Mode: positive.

Spectrum(SpectrumId="S1", ChargeState="1+", Pepmass=634.4559, ms2=[(133.0867, 100, "C6H13O3+"), (291.2337, 70, "C19H31O2+"), (247.2073, 40, "C17H27O+"), (177.1131, 25, "C8H17O4+"), (165.0916, 24, "C10H13O2+"), (121.0658, 14, "C8H9O+"), (209.1184, 13, "C12H17O3+"), (147.0813, 11, "C10H11O+"), (131.0703, 8, "C6H11O3+"), (273.2231, 8, "C19H29O+"), (191.1077, 7, "C12H15O2+"), (491.2868, 7, "C24H43O10+"), (221.1391, 6, "C10H21O5+"), (149.0962, 6, "C10H13O+"), (193.1232, 5, "C12H17O2+"), (335.2591, 5, "C21H35O3+"), (372.1627, 4), (324.0051, 3)])
Assignment: Nonoxynol-9, CCCCCCCCCc1ccc(OCCOCCOCCOCCOCCOCCOCCOCCOCCO)cc1 or a close isomer (C33H60O10, [M+NH4]+). Confidence 0.99. Eluted at 7.4 min.
Chance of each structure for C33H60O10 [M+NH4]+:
- Nonoxynol-9, CCCCCCCCCc1ccc(OCCOCCOCCOCCOCCOCCOCCOCCOCCO)cc1: 0.38
- CCC(C)CC(C)(CC)c1ccc(OCCOCCOCCOCCOCCOCCOCCOCCOCCO)cc1: 0.06
- CCC(C)CCC(CC)c1ccc(OCCOCCOCCOCCOCCOCCOCCOCCOCCO)cc1: 0.05
- CCCCCCC(C)(C)c1ccc(OCCOCCOCCOCCOCCOCCOCCOCCOCCO)cc1: 0.04
- other: 0.47

Spectrum(SpectrumId="S2", ChargeState="1+", Pepmass=328.3229, ms2=[(268.2652, 100, "C17H34NO+ loss of C3H8O"), (328.3230, 80, "C20H42NO2+ precursor")])
Assignment: Ion formula C20H42NO2+; adduct and structure open. Confidence 0.99. Eluted at 7.4 min.

Spectrum(SpectrumId="S3", ChargeState="1+", Pepmass=634.4561, ms2=[(133.0866, 100, "C6H13O3+"), (291.2334, 67, "C19H31O2+"), (247.2069, 31, "C17H27O+"), (177.1131, 24, "C8H17O4+"), (121.0656, 22, "C8H9O+"), (165.0918, 16, "C10H13O2+"), (184.0735, 9), (149.0967, 8, "C10H13O+"), (209.1177, 7, "C12H17O3+"), (147.0806, 6, "C10H11O+"), (335.2570, 5), (347.6952, 3), (273.2209, 3), (163.1115, 3), (245.1906, 3), (131.0704, 3), (356.4081, 3), (189.1784, 3)])
Assignment: Nonoxynol-9, CCCCCCCCCc1ccc(OCCOCCOCCOCCOCCOCCOCCOCCOCCO)cc1 or a close isomer (C33H60O10, [M+NH4]+). Confidence 0.99. Eluted at 7.6 min.
Chance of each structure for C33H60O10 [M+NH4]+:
- Nonoxynol-9, CCCCCCCCCc1ccc(OCCOCCOCCOCCOCCOCCOCCOCCOCCO)cc1: 0.37
- CCC(C)CC(C)(CC)c1ccc(OCCOCCOCCOCCOCCOCCOCCOCCOCCO)cc1: 0.06
- CCC(C)CCC(CC)c1ccc(OCCOCCOCCOCCOCCOCCOCCOCCOCCO)cc1: 0.05
- CCCCCCC(C)(C)c1ccc(OCCOCCOCCOCCOCCOCCOCCOCCOCCO)cc1: 0.04
- other: 0.48

Spectrum(SpectrumId="S4", ChargeState="1+", Pepmass=496.3424, ms2=[(184.0745, 100, "C5H15NO4P+"), (104.1077, 56, "C5H14NO+"), (496.3430, 29, "C24H51NO7P+ precursor"), (478.3323, 10, "C24H49NO6P+ loss of H2O"), (313.2758, 3)])
Assignment: lysophosphatidylcholine; LPC 16:0; C24H50NO7P; [M+H]+. Eluted at 7.7 min.

Spectrum(SpectrumId="S5", ChargeState="1+", Pepmass=496.3424, ms2=[(184.0742, 100, "C5H15NO4P+"), (104.1075, 56, "C5H14NO+"), (496.3412, 25, "C24H51NO7P+ precursor"), (478.3320, 9, "C24H49NO6P+ loss of H2O"), (313.2763, 4)])
Assignment: Level 3: LPC 16:0 | C24H50NO7P | [M+H]+. Eluted at 7.9 min.

Spectrum(SpectrumId="S6", ChargeState="1+", Pepmass=529.4021, ms2=[(184.0745, 100, "C9H12O4+•"), (104.1076, 59, "C5H14NO+"), (529.4026, 30, "C32H53N2O4+ precursor"), (511.3918, 10, "C32H51N2O3+ loss of H2O"), (346.3353, 3), (258.1117, 3)])
Assignment: Level 4: C32H53N2O4+. Eluted at 8.0 min.

Spectrum(SpectrumId="S7", ChargeState="1+", Pepmass=522.3582, ms2=[(184.0745, 100, "C5H15NO4P+"), (104.1076, 52, "C5H14NO+"), (522.3586, 26, "C26H53NO7P+ precursor"), (504.3479, 9, "C26H51NO6P+ loss of H2O")])
Assignment: LPC 18:1, C26H52NO7P, [M+H]+; lysophosphatidylcholine by its class-specific fragments. Eluted at 8.1 min.

Spectrum(SpectrumId="S8", ChargeState="1+", Pepmass=438.3001, ms2=[(266.2859, 100, "C18H36N+"), (284.2965, 39, "C18H38NO+"), (438.3002, 25, "C21H45NO6P+ precursor"), (420.2896, 18, "C21H43NO5P+ loss of H2O"), (364.2631, 13, "C18H39NO4P+ loss of C3H6O2"), (155.0112, 4, "C3H8O5P+")])
Assignment: [M+H]+ of LPE O-16:1, C21H44NO6P; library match, given at the level the spectrum supports. Eluted at 8.7 min.

Spectrum(SpectrumId="S9", ChargeState="1+", Pepmass=464.3158, ms2=[(292.3015, 100, "C20H38N+"), (310.3122, 44, "C20H40NO+"), (464.3129, 41, "C23H47NO6P+ precursor"), (446.3055, 20, "C23H45NO5P+ loss of H2O"), (390.2790, 13, "C20H41NO4P+ loss of C3H6O2"), (171.1391, 5, "C10H19O2+")])
Assignment: Lipid LPE O-18:2 (C23H46NO6P, [M+H]+); chains and positions are not fixed. Confidence 0.94. Eluted at 8.9 min.

Spectrum(SpectrumId="S10", ChargeState="1+", Pepmass=327.3390, ms2=[(327.3391, 100, "C20H43N2O+ precursor"), (296.2966, 60, "C19H38NO+ loss of CH5N"), (310.3124, 11, "C20H40NO+ loss of NH3"), (98.9848, 2)])
Assignment: Ion C20H43N2O+, likely [M+H]+ of C20H42N2O; structure open. Confidence 0.99. Eluted at 9.0 min.
Chance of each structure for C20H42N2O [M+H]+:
- N-[3-(methylamino)propyl]hexadecanamide, CCCCCCCCCCCCCCCC(=O)NCCCNC: 0.29
- other: 0.71

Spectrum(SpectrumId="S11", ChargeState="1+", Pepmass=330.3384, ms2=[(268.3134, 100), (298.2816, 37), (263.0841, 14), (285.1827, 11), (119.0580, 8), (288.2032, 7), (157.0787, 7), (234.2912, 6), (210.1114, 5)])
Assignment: Ion formula C20H44NO2+; adduct and structure open. Confidence 0.98. Eluted at 10.4 min.
Chance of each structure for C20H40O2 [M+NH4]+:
- eicosanoate, CCCCCCCCCCCCCCCCCCCC(=O)O: 0.49
- ethyl stearate, CCCCCCCCCCCCCCCCCC(=O)OCC: 0.07
- Decyl decanoate, CCCCCCCCCCOC(=O)CCCCCCCCC: 0.04
- other: 0.40

Spectrum(SpectrumId="S12", ChargeState="1+", Pepmass=466.3315, ms2=[(294.3172, 100, "C20H40N+"), (312.3280, 36, "C20H42NO+"), (466.3330, 24, "C23H49NO6P+ precursor"), (448.3220, 17, "C23H47NO5P+ loss of H2O"), (392.2955, 12, "C20H43NO4P+ loss of C3H6O2")])
Assignment: Ion C23H49NO6P+, likely [M+H]+ of C23H48NO6P; structure open. Confidence 0.97. Eluted at 10.6 min.

Spectrum(SpectrumId="S13", ChargeState="1+", Pepmass=372.3491, ms2=[(372.3491, 100, "C22H46NO3+ precursor"), (311.2964, 12, "C20H39O2+ loss of C2H7NO"), (312.3278, 7, "C20H42NO+ loss of C2H4O2"), (324.3277, 4, "C21H42NO+ loss of CH4O2"), (354.3399, 3, "C22H44NO2+ loss of H2O"), (122.0816, 1, "C4H12NO3+"), (116.1081, 1, "C6H14NO+"), (105.0064, 1), (283.2632, 1), (324.0201, 1), (177.0287, 1), (315.9314, 1)])
Assignment: Ion C22H46NO3+, likely [M+H]+ of C22H45NO3; structure open. Confidence 0.72. Eluted at 11.3 min.
Chance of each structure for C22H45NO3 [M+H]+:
- N,N-bis(2-hydroxyethyl)octadecanamide, CCCCCCCCCCCCCCCCCC(=O)N(CCO)CCO: 0.17
- 2-(2-hydroxyethylamino)ethyl octadecanoate, CCCCCCCCCCCCCCCCCC(=O)OCCNCCO: 0.07
- other: 0.76

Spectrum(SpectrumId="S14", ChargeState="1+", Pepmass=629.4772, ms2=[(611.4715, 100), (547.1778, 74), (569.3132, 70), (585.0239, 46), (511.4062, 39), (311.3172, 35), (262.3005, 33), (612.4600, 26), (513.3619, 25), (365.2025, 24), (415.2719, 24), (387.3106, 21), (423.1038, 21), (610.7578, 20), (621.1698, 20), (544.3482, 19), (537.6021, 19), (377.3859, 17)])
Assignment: No confident match or formula. Eluted at 11.5 min.

Spectrum(SpectrumId="S15", ChargeState="1+", Pepmass=341.3069, ms2=[(341.3070, 100, "C21H41O3+ precursor"), (95.0861, 10, "C7H11+"), (285.2805, 9, "C18H37O2+ loss of C3H4O"), (109.1019, 6, "C8H13+"), (97.1017, 5, "C7H13+"), (123.1175, 3, "C9H15+"), (267.2699, 3, "C18H35O+ loss of C3H6O2"), (111.1174, 3, "C8H15+"), (137.1330, 2, "C10H17+")])
Assignment: Ion formula C21H41O3+; adduct and structure open. Class: Glycerolipids. Confidence 1.00. Eluted at 12.0 min.

Spectrum(SpectrumId="S16", ChargeState="1+", Pepmass=330.3384, ms2=[(268.2650, 100, "C17H34NO+ loss of C3H10O"), (269.3080, 66), (106.0806, 9), (88.0945, 6), (311.3581, 5), (272.2586, 4), (238.2254, 4), (287.3240, 3), (70.1036, 3)])
Assignment: Ion formula C20H44NO2+; adduct and structure open. Confidence 0.99. Eluted at 12.1 min.
Chance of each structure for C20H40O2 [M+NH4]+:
- eicosanoate, CCCCCCCCCCCCCCCCCCCC(=O)O: 0.16
- other: 0.84

Spectrum(SpectrumId="S17", ChargeState="1+", Pepmass=494.3632, ms2=[(322.3489, 100, "C22H44N+"), (340.3596, 36, "C22H46NO+"), (494.3642, 23, "C25H53NO6P+ precursor"), (476.3529, 21, "C25H51NO5P+ loss of H2O"), (420.3259, 12, "C22H47NO4P+ loss of C3H6O2"), (155.0112, 5, "C3H8O5P+")])
Assignment: Lipid LPE O-20:1 (C25H52NO6P, [M+H]+); chains and positions are not fixed. Confidence 0.91. Eluted at 12.5 min.

Spectrum(SpectrumId="S18", ChargeState="1+", Pepmass=372.3491, ms2=[(372.3490, 100, "C22H46NO3+ precursor"), (312.3277, 13, "C20H42NO+ loss of C2H4O2"), (324.3272, 2, "C21H42NO+ loss of CH4O2"), (354.3389, 2, "C22H44NO2+ loss of H2O"), (122.0818, 1, "C4H12NO3+"), (286.3116, 1, "C18H40NO+ loss of C4H6O2"), (171.1382, 1, "C10H19O2+"), (211.9314, 1), (247.7810, 1), (310.1801, 1), (214.8233, 1)])
Assignment: Ion formula C22H46NO3+; adduct and structure open. Confidence 1.00. Eluted at 12.7 min.
Chance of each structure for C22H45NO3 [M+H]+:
- N,N-bis(2-hydroxyethyl)octadec-9-en-1-amine oxide, CCCCCCCCC=CCCCCCCCC[N+]([O-])(CCO)CCO: 0.24
- other: 0.76

Spectrum(SpectrumId="S19", ChargeState="1+", Pepmass=372.3490, ms2=[(372.3489, 100, "C22H46NO3+ precursor"), (312.3279, 10, "C20H42NO+ loss of C2H4O2"), (324.3276, 3, "C21H42NO+ loss of CH4O2"), (354.3388, 2, "C22H44NO2+ loss of H2O"), (122.0818, 1, "C4H12NO3+"), (286.3098, 1), (325.9384, 1), (196.9262, 1), (118.0863, 1, "C5H12NO2+"), (121.1306, 1), (103.9125, 1), (328.9799, 1), (224.9082, 1), (280.8022, 1)])
Assignment: Ion formula C22H46NO3+; adduct and structure open. Confidence 1.00. Eluted at 12.9 min.
Chance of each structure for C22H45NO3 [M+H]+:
- N,N-bis(2-hydroxyethyl)octadec-9-en-1-amine oxide, CCCCCCCCC=CCCCCCCCC[N+]([O-])(CCO)CCO: 0.24
- other: 0.76

Spectrum(SpectrumId="S20", ChargeState="1+", Pepmass=634.4561, ms2=[(133.0867, 100, "C6H13O3+"), (291.2338, 75, "C19H31O2+"), (247.2074, 49, "C17H27O+"), (177.1136, 30, "C8H17O4+"), (121.0654, 22, "C8H9O+"), (184.0747, 19, "C9H12O4+•"), (165.0917, 18, "C10H13O2+"), (147.0813, 10, "C10H11O+"), (324.0287, 8), (553.6716, 7), (95.0862, 7, "C7H11+"), (393.4412, 6), (126.0419, 6), (327.8264, 6), (263.7866, 6), (204.8241, 6), (338.8112, 6), (225.0230, 6)])
Assignment: Nonoxynol-9, CCCCCCCCCc1ccc(OCCOCCOCCOCCOCCOCCOCCOCCOCCO)cc1 or a close isomer (C33H60O10, [M+NH4]+). Class: Phenol ethers. Confidence 0.96. Eluted at 13.4 min.
Chance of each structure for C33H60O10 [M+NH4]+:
- Nonoxynol-9, CCCCCCCCCc1ccc(OCCOCCOCCOCCOCCOCCOCCOCCOCCO)cc1: 0.32
- CCC(C)CC(C)(CC)c1ccc(OCCOCCOCCOCCOCCOCCOCCOCCOCCO)cc1: 0.06
- CCC(C)CCC(CC)c1ccc(OCCOCCOCCOCCOCCOCCOCCOCCOCCO)cc1: 0.05
- CCCCCCC(C)(C)c1ccc(OCCOCCOCCOCCOCCOCCOCCOCCOCCO)cc1: 0.04
- other: 0.53

Spectrum(SpectrumId="S21", ChargeState="1+", Pepmass=338.3436, ms2=[(338.3437, 100, "C22H44NO+ precursor"), (321.3170, 15, "C22H41O+ loss of NH3"), (303.3062, 14, "C22H39+ loss of H2O + NH3"), (97.1017, 9, "C7H13+"), (135.1176, 5, "C10H15+"), (95.0861, 5, "C7H11+"), (111.1174, 5, "C8H15+"), (114.0919, 5, "C6H12NO+"), (109.1017, 4, "C8H13+"), (128.1077, 4, "C7H14NO+"), (149.1335, 4, "C11H17+"), (163.1491, 4, "C12H19+"), (142.1234, 3, "C8H16NO+"), (100.0763, 3, "C5H10NO+"), (123.1175, 3, "C9H15+"), (156.1391, 3, "C9H18NO+"), (139.1126, 3, "C9H15O+"), (111.0811, 3, "C7H11O+")])
Assignment: Lipid FA 22:1 amide (C22H43NO, [M+H]+), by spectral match. Eluted at 13.7 min.

Spectrum(SpectrumId="S22", ChargeState="1+", Pepmass=385.2756, ms2=[(385.2743, 100, "C25H37O3+ precursor"), (93.0704, 79, "C7H9+"), (91.0547, 78, "C7H7+"), (107.0862, 66, "C8H11+"), (95.0860, 55, "C7H11+"), (105.0707, 54, "C8H9+"), (119.0861, 49, "C9H11+"), (133.1022, 46, "C10H13+"), (131.0863, 41, "C10H11+"), (117.0700, 31, "C9H9+"), (121.1013, 28, "C9H13+"), (145.1012, 26, "C11H13+"), (109.1013, 24, "C8H13+"), (157.1018, 22, "C12H13+"), (129.0701, 21, "C10H9+"), (135.1176, 19, "C10H15+"), (147.1172, 15, "C11H15+"), (311.2375, 13, "C22H31O+ loss of C3H6O2")])
Assignment: Ion formula C25H37O3+; adduct and structure open. Confidence 1.00. Eluted at 13.8 min.

Spectrum(SpectrumId="S23", ChargeState="1+", Pepmass=311.2598, ms2=[(311.2601, 100, "C19H35O3+ precursor"), (97.1017, 12, "C7H13+"), (95.0860, 12, "C7H11+"), (135.1175, 11, "C10H15+"), (121.1018, 11, "C9H13+"), (237.2223, 7, "C16H29O+ loss of C3H6O2"), (109.1020, 7, "C8H13+"), (219.2113, 6, "C16H27+ loss of C3H8O3"), (111.1172, 5, "C8H15+"), (123.1176, 5, "C9H15+"), (149.1337, 5, "C11H17+"), (107.0861, 4, "C8H11+"), (137.1335, 4, "C10H17+"), (93.0702, 4, "C7H9+"), (111.0810, 4, "C7H11O+"), (153.1282, 3, "C10H17O+"), (139.1125, 3, "C9H15O+"), (163.1492, 3, "C12H19+")])
Assignment: Ion formula C19H35O3+; adduct and structure open. Confidence 1.00. Eluted at 14.0 min.

Spectrum(SpectrumId="S24", ChargeState="1+", Pepmass=338.3437, ms2=[(338.3439, 100, "C22H44NO+ precursor"), (321.3173, 24, "C22H41O+ loss of NH3"), (303.3066, 22, "C22H39+ loss of H2O + NH3"), (97.1018, 13, "C7H13+"), (111.1175, 10, "C8H15+"), (114.0920, 9, "C6H12NO+"), (135.1176, 8, "C10H15+"), (95.0862, 8), (128.1079, 7, "C7H14NO+"), (109.1018, 7, "C8H13+"), (149.1335, 7, "C11H17+"), (142.1236, 6, "C8H16NO+"), (100.0763, 5), (121.1020, 5, "C9H13+"), (163.1492, 4, "C12H19+"), (111.0811, 4), (123.1176, 4, "C9H15+"), (156.1395, 4, "C9H18NO+")])
Assignment: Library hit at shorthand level: FA 22:1 amide | C22H43NO | [M+H]+. Eluted at 14.1 min.

Spectrum(SpectrumId="S25", ChargeState="1+", Pepmass=385.2755, ms2=[(385.2744, 100, "C25H37O3+ precursor"), (93.0703, 51, "C7H9+"), (119.0861, 34, "C9H11+"), (95.0860, 29, "C7H11+"), (91.0548, 29, "C7H7+"), (107.0858, 27, "C8H11+"), (105.0702, 25, "C8H9+"), (131.0863, 23, "C10H11+"), (159.1170, 19, "C12H15+"), (117.0711, 18, "C9H9+"), (133.1025, 17, "C10H13+"), (145.1032, 14), (121.1025, 14, "C9H13+"), (109.1021, 13, "C8H13+"), (147.1183, 11, "C11H15+"), (129.0712, 11, "C10H9+"), (135.1180, 11, "C10H15+"), (171.1180, 10, "C13H15+")])
Assignment: Ion formula C25H37O3+; adduct and structure open. Confidence 1.00. Eluted at 14.1 min.

Spectrum(SpectrumId="S26", ChargeState="1+", Pepmass=843.5198, ms2=[(459.2508, 100, "C21H41NaO7P+"), (505.2350, 57, "C25H39NaO7P+"), (843.5208, 30, "C46H77NaO10P+ precursor"), (339.2908, 23, "C21H39O3+"), (487.2240, 17, "C25H37NaO6P+"), (441.2401, 15, "C21H39NaO6P+"), (283.0203, 14, "C6H13NaO9P+"), (385.2742, 11), (195.0038, 7, "C3H9NaO6P+"), (407.2571, 7), (176.9930, 7, "C3H7NaO5P+"), (425.2688, 6), (120.9668, 6), (533.2911, 5), (579.2709, 5, "C28H45NaO9P+"), (825.5005, 4)])
Assignment: Ion C46H77NaO10P+, likely [M+Na]+ of C46H77O10P; structure open. Class: Glycerophospholipids. Confidence 0.94. Eluted at 14.2 min.

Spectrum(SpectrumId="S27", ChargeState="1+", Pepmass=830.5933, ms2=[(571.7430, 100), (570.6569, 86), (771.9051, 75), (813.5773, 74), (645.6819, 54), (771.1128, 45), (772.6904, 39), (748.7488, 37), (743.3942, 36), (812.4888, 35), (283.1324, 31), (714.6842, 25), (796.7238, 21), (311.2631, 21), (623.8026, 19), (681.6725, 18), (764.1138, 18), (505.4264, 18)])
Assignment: Not annotated. Eluted at 14.4 min.

Spectrum(SpectrumId="S28", ChargeState="1+", Pepmass=634.4564, ms2=[(133.0867, 100, "C6H13O3+"), (291.2336, 76, "C19H31O2+"), (247.2076, 45, "C17H27O+"), (177.1135, 24, "C8H17O4+"), (165.0922, 21, "C10H13O2+"), (121.0661, 19, "C8H9O+"), (209.1194, 14), (147.0817, 12, "C10H11O+"), (335.2612, 9, "C21H35O3+"), (423.3187, 8), (184.0747, 8), (388.4319, 7), (221.0499, 7), (131.0718, 7, "C6H11O3+"), (377.8341, 6), (573.2804, 5), (359.4134, 5), (273.0067, 5)])
Assignment: Nonoxynol-9, CCCCCCCCCc1ccc(OCCOCCOCCOCCOCCOCCOCCOCCOCCO)cc1 or a close isomer (C33H60O10, [M+NH4]+). Class: Phenol ethers. Confidence 0.98. Eluted at 14.6 min.
Chance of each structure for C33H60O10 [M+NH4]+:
- Nonoxynol-9, CCCCCCCCCc1ccc(OCCOCCOCCOCCOCCOCCOCCOCCOCCO)cc1: 0.32
- CCC(C)CC(C)(CC)c1ccc(OCCOCCOCCOCCOCCOCCOCCOCCOCCO)cc1: 0.06
- CCC(C)CCC(CC)c1ccc(OCCOCCOCCOCCOCCOCCOCCOCCOCCO)cc1: 0.05
- CCCCCCC(C)(C)c1ccc(OCCOCCOCCOCCOCCOCCOCCOCCOCCO)cc1: 0.04
- other: 0.53

Spectrum(SpectrumId="S29", ChargeState="1+", Pepmass=623.5067, ms2=[(623.5055, 100, "C41H67O4+ precursor"), (95.0861, 72, "C7H11+"), (91.0548, 53, "C7H7+"), (109.1018, 49, "C8H13+"), (93.0704, 47, "C7H9+"), (105.0705, 40, "C8H9+"), (131.0865, 34, "C10H11+"), (119.0860, 33, "C9H11+"), (117.0705, 31, "C9H9+"), (145.1018, 28, "C11H13+"), (239.2384, 26, "C16H31O+"), (133.1019, 24, "C10H13+"), (107.0862, 23, "C8H11+"), (159.1180, 23, "C12H15+"), (123.1177, 23, "C9H15+"), (97.1018, 22, "C7H13+"), (121.1021, 20, "C9H13+"), (129.0710, 20, "C10H9+")])
Assignment: Ion C41H67O4+, likely [M+H-H2O]+ of C41H68O5; structure open. Class: Glycerolipids. Confidence 0.96. Eluted at 14.8 min.

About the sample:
Sample origin: Homo sapiens
Mass spectrometer: LTQ Orbitrap Velos
Strain: HEK293T
Material: cells
Treatment: viral protein orf7a plasmid
Time: 48 h
Data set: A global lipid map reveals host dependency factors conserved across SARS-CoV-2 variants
